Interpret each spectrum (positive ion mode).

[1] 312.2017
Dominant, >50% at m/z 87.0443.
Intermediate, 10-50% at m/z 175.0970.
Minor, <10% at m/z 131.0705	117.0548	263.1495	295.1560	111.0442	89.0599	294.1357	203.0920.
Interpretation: Ion C13H30NO7+, likely [M+NH4]+ of C13H26O7; structure open. Observed at 4.0 min.
Assigned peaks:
263.1495 C12H23O6+ (loss of CH7NO)
131.0705 C6H11O3+
117.0548 C5H9O3+
111.0442 C6H7O2+
89.0599 C4H9O2+
87.0443 C4H7O2+

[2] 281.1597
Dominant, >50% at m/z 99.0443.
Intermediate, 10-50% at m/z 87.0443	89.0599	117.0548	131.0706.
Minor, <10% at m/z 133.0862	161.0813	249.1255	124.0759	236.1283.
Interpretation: Ion C12H25O7+, likely [M+H]+ of C12H24O7; structure open. Observed at 3.8 min.
Assigned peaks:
161.0813 C7H13O4+
133.0862 C6H13O3+
131.0706 C6H11O3+
117.0548 C5H9O3+
99.0443 C5H7O2+
89.0599 C4H9O2+
87.0443 C4H7O2+
Possible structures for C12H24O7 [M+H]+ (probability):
COC(=O)CCOCCOCCOCCOCCO 30%
COCCOC(=O)CCOCCOCCOCCO (in silico) 4%
not listed 66%

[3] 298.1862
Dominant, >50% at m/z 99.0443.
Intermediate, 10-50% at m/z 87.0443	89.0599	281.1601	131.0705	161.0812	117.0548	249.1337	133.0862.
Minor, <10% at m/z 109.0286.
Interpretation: Ion formula probably C12H28NO7+. Observed at 3.8 min.
Assigned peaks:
281.1601 C12H25O7+ (loss of NH3)
249.1337 C11H21O6+ (loss of CH7NO)
161.0812 C7H13O4+
133.0862 C6H13O3+
131.0705 C6H11O3+
117.0548 C5H9O3+
109.0286 C6H5O2+
99.0443 C5H7O2+
89.0599 C4H9O2+
87.0443 C4H7O2+

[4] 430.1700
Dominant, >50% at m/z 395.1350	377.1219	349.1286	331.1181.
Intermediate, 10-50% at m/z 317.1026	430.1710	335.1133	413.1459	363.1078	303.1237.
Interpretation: Ion C19H28NO10+, likely [M+NH4]+ of C19H24O10; structure open. Observed at 3.8 min.
Assigned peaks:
430.1710 C19H28NO10+ precursor
413.1459 C19H25O10+ (loss of NH3)
395.1350 C19H23O9+ (loss of H2O + NH3)
363.1078 C18H19O8+ (loss of CH9NO2)
349.1286 C18H21O7+ (loss of CH7NO3)
335.1133 C17H19O7+ (loss of C2H9NO3)
331.1181 C18H19O6+ (loss of CH9NO4)
317.1026 C17H17O6+
303.1237 C17H19O5+

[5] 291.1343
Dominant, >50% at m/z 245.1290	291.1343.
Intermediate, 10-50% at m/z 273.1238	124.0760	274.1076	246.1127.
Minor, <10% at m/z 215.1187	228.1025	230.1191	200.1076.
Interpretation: The ion is C15H19N2O4+. Observed at 3.9 min.
Assigned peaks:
291.1343 C15H19N2O4+ precursor
274.1076 C15H16NO4+ (loss of NH3)
273.1238 C15H17N2O3+ (loss of H2O)
246.1127 C14H16NO3+ (loss of CH3NO)
245.1290 C14H17N2O2+ (loss of CH2O2)
228.1025 C14H14NO2+ (loss of CH5NO2)
215.1187 C13H15N2O+ (loss of C2H4O3)
200.1076 C13H14NO+ (loss of C2H5NO3)
124.0760 C7H10NO+

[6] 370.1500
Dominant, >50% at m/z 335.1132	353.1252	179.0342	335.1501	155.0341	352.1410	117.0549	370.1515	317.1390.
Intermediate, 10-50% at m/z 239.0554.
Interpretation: The ion is C17H24NO8+. Observed at 3.9 min.
Assigned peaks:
370.1515 C17H24NO8+ precursor
335.1132 C17H19O7+ (loss of H2O + NH3)
239.0554 C11H11O6+
179.0342 C9H7O4+
155.0341 C7H7O4+
117.0549 C5H9O3+

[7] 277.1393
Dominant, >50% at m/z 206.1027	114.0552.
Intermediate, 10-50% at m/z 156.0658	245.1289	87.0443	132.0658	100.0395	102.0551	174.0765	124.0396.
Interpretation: The ion is C11H21N2O6+. Class: Carboxylic acids and derivatives. Observed at 3.8 min.
Assigned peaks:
206.1027 C8H16NO5+ (loss of C3H5NO)
174.0765 C7H12NO4+
156.0658 C7H10NO3+
132.0658 C5H10NO3+
124.0396 C6H6NO2+
114.0552 C5H8NO2+
102.0551 C4H8NO2+
100.0395 C4H6NO2+
87.0443 C4H7O2+

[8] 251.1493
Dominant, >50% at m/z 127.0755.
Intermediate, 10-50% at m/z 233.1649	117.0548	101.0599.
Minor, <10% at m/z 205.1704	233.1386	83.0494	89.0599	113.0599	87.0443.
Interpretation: Ion C11H23O6+, likely [M+H]+ of C11H22O6; structure open. Observed at 4.0 min.
Assigned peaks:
233.1386 C11H21O5+ (loss of H2O)
127.0755 C7H11O2+
117.0548 C5H9O3+
101.0599 C5H9O2+
89.0599 C4H9O2+
83.0494 C5H7O+
Possible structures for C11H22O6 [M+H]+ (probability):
O=C(CCCCO)OCCOCCOCCO (in silico) 11%
not listed 89%

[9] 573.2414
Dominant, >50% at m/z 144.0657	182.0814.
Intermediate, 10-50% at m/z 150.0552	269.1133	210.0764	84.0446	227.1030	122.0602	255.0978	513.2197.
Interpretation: The ion is C24H37N4O12+. Class: Carboxylic acids and derivatives. Observed at 4.0 min.
Assigned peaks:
513.2197 C22H33N4O10+ (loss of C2H4O2)
269.1133 C12H17N2O5+
255.0978 C11H15N2O5+
227.1030 C10H15N2O4+
210.0764 C10H12NO4+
182.0814 C9H12NO3+
150.0552 C8H8NO2+
144.0657 C6H10NO3+
122.0602 C7H8NO+
84.0446 C4H6NO+

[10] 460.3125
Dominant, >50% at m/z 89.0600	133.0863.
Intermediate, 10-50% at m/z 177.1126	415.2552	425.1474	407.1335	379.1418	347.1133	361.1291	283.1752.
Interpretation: Ion C20H46NO10+, likely [M+NH4]+ of C20H42O10; structure open. Class: Organooxygen compounds. Observed at 3.9 min.
Assigned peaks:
415.2552 C18H39O10+ (loss of C2H7N)
283.1752 C12H27O7+
177.1126 C8H17O4+
133.0863 C6H13O3+
89.0600 C4H9O2+

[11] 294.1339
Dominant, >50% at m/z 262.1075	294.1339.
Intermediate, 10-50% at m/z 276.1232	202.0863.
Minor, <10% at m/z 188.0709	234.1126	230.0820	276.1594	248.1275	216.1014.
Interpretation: Ion C15H20NO5+, likely [M+H]+ of C15H19NO5; structure open. Observed at 3.9 min.
Assigned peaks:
294.1339 C15H20NO5+ precursor
276.1232 C15H18NO4+ (loss of H2O)
262.1075 C14H16NO4+ (loss of CH4O)
248.1275 C14H18NO3+ (loss of CH2O2)
234.1126 C13H16NO3+ (loss of C2H4O2)
230.0820 C13H12NO3+ (loss of C2H8O2)
216.1014 C13H14NO2+ (loss of C2H6O3)
202.0863 C12H12NO2+ (loss of C3H8O3)
188.0709 C11H10NO2+

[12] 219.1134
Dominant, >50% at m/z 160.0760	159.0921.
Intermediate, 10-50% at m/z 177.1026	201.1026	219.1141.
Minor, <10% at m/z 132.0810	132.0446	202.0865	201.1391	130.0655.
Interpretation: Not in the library, but it fragments like C5:0 Serotonin (CCCCC(=O)NCCc1c[nH]c2ccc(O)cc12) offset by -42.0470 = -C3H6. Likely C12H14N2O2, observed as [M+H]+. Observed at 3.9 min.
Assigned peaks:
219.1141 C12H15N2O2+ precursor
202.0865 C12H12NO2+ (loss of NH3)
201.1026 C12H13N2O+ (loss of H2O)
177.1026 C10H13N2O+ (loss of C2H2O)
160.0760 C10H10NO+ (loss of C2H5NO)
159.0921 C10H11N2+ (loss of C2H4O2)
132.0810 C9H10N+ (loss of C3H5NO2)
132.0446 C8H6NO+ (loss of C4H9NO)

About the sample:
Source given for the study: environmental samples
Instrument: Q Exactive
Sample: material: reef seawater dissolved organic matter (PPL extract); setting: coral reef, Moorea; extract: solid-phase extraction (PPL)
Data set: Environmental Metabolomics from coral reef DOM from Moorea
